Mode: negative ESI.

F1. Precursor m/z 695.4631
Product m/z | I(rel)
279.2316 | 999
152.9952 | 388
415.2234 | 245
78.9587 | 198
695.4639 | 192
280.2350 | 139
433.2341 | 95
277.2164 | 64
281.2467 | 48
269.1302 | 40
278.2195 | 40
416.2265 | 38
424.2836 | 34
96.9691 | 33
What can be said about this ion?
phosphatidic acid; PA 18:2_18:2; C39H69O8P; [M-H]-. RT = 5.3 min CE 30.
Peak assignments: 78.9587 O3P-; 152.9952 C3H6O5P-; 269.1302 C14H22O3P-; 277.2164 C18H29O2-; 279.2316 C18H31O2-; 281.2467 C18H33O2-; 415.2234 C21H36O6P-; 433.2341 C21H38O7P-; 695.4639 precursor

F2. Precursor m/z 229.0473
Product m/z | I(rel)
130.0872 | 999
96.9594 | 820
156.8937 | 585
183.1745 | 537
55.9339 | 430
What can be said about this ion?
Unknown. RT = 5.3 min CE 30.

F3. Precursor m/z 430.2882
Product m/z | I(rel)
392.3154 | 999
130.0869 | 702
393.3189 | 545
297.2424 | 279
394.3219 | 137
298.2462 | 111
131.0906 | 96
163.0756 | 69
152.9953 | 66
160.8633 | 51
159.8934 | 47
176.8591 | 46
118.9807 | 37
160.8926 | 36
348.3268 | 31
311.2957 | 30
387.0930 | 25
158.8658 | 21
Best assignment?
Unknown. RT = 5.3 min CE 30.

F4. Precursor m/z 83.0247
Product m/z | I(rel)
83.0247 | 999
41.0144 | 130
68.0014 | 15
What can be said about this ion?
Likely formula C3H4N2O ([M-H]-, ion C3H3N2O-). RT = 5.3 min CE 30.
Candidates for C3H4N2O [M-H]-, with the chance of each: N-cyanoacetamide, CC(=O)NC#N 0.43; not listed 0.57
Peak assignments: 68.0014 C2N2O-•; 83.0247 precursor

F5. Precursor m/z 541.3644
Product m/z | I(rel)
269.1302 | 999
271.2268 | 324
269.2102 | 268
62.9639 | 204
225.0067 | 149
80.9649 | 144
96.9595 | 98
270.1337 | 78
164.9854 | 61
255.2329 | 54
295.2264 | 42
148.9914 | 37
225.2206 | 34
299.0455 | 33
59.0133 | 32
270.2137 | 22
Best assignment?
No confident match or formula. RT = 5.4 min CE 30.

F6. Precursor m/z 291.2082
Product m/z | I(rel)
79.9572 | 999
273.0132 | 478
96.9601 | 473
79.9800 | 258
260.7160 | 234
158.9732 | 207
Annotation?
No confident match or formula. RT = 5.4 min CE 30.

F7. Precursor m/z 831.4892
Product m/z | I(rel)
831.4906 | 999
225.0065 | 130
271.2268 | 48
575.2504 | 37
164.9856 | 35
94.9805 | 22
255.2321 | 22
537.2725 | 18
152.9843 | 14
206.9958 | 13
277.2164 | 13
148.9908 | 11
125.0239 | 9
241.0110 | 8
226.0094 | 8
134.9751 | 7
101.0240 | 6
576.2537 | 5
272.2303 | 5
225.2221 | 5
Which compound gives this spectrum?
Unassigned. RT = 5.4 min CE 30.

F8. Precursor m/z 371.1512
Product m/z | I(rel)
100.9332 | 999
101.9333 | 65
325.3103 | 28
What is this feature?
Not annotated. RT = 5.4 min CE 30.

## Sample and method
Organism: Medicago sativa (alfalfa silage)
MS platform: Thermo Orbitrap Exploris 120
Run details: material: alfalfa silage; method: negative mode; treatment: Lactiplantibacillus plantarum BX62 inoculation; chromatography: Reversed phase; Phenomenex Kinetex HILIC (50 x 2.1 mm, 2.6 μm); factor: BX62 inoculation; sample source: BX62 Silage
Study: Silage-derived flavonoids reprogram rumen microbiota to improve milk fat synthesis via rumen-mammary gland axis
